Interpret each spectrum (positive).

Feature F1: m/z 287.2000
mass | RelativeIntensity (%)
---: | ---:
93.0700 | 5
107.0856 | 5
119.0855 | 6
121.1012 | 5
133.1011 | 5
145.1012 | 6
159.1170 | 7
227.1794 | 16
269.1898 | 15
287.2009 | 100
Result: Ion formula C19H27O2+; adduct and structure open. tR 4.9 min.
Peak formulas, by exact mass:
93.0700 C7H9+ (loss of C12H18O2)
107.0856 C8H11+ (loss of C11H16O2)
119.0855 C9H11+ (loss of C10H16O2)
121.1012 C9H13+ (loss of C10H14O2)
133.1011 C10H13+ (loss of C9H14O2)
145.1012 C11H13+ (loss of C8H14O2)
159.1170 C12H15+ (loss of C7H12O2)
227.1794 C17H23+ (loss of C2H4O2)
269.1898 C19H25O+ (loss of H2O)
287.2009 C19H27O2+ (precursor)

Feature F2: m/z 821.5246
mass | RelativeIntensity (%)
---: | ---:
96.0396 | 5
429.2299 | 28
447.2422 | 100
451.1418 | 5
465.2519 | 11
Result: Unknown. tR 4.9 min.

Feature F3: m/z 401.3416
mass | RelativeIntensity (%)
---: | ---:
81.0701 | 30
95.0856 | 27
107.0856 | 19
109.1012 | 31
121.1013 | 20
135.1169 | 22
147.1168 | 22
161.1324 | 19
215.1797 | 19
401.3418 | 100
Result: Ion formula C27H45O2+; adduct and structure open. tR 5.0 min.
Possible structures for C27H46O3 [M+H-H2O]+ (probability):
3beta-Hydroxy-5beta-cholestan-26-oic acid, CC(CCCC(C)C1CCC2C3CCC4CC(O)CCC4(C)C3CCC12C)C(=O)O 26%
CC(CCCC(C)C1CCC2C3CCC4CCCC(O)C4(C)C3CCC12C)C(=O)O 4%
CCC1CC2C3CCC(C(C)CC(C)C(=O)O)C3(C)CCC2C2(C)CCC(O)CC12 3%
something else 67%
Peak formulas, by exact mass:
81.0701 C6H9+
95.0856 C7H11+
107.0856 C8H11+
109.1012 C8H13+
121.1013 C9H13+
135.1169 C10H15+
147.1168 C11H15+
161.1324 C12H17+
215.1797 C16H23+ (loss of C11H22O2)
401.3418 C27H45O2+ (precursor)

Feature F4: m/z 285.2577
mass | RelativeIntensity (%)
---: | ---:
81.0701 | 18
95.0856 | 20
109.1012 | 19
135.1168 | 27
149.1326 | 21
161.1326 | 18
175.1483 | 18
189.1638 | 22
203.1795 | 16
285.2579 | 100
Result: Ion formula C21H33+; adduct and structure open. tR 5.0 min.
Possible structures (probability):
pregnanediol, CC(O)C1CCC2C3CCC4CC(O)CCC4(C)C3CCC12C as [M+H-2H2O]+ 46%
5alpha-pregnene-3beta-ol, C=CC1CCC2C3CCC4CC(O)CCC4(C)C3CCC12C as [M+H-H2O]+ 4%
something else 50%
Peak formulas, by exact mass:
81.0701 C6H9+
95.0856 C7H11+ (loss of C14H22)
109.1012 C8H13+ (loss of C13H20)
135.1168 C10H15+ (loss of C11H18)
149.1326 C11H17+ (loss of C10H16)
161.1326 C12H17+ (loss of C9H16)
175.1483 C13H19+ (loss of C8H14)
189.1638 C14H21+ (loss of C7H12)
203.1795 C15H23+ (loss of C6H10)
285.2579 C21H33+ (precursor)

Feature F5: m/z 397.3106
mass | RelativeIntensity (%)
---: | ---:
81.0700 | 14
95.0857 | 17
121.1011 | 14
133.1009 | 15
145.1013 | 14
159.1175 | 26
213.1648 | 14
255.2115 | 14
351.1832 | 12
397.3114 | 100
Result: Ion formula C27H41O2+; adduct and structure open. tR 5.0 min.
Peak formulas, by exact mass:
81.0700 C6H9+
95.0857 C7H11+
121.1011 C9H13+
133.1009 C10H13+
145.1013 C11H13+
159.1175 C12H15+
213.1648 C16H21+ (loss of C11H20O2)
255.2115 C19H27+ (loss of C8H14O2)
397.3114 C27H41O2+ (precursor)

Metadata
Source: Homo sapiens
Mass spectrometer: Q Exactive
Study design: Pilot metabolomics of people with rheumatoid arthritis on a diet intervention. Feces, blood plasma and blood serum were sampled before (day -14), at start (day 0) and after (day +14) the diet.
Material: feces
Clinical group: rheumatoid arthritis
Time: 14 days after diet start
Treatment: Rox diet
Project: Pilot Data - Human Rheumatoid arthritis
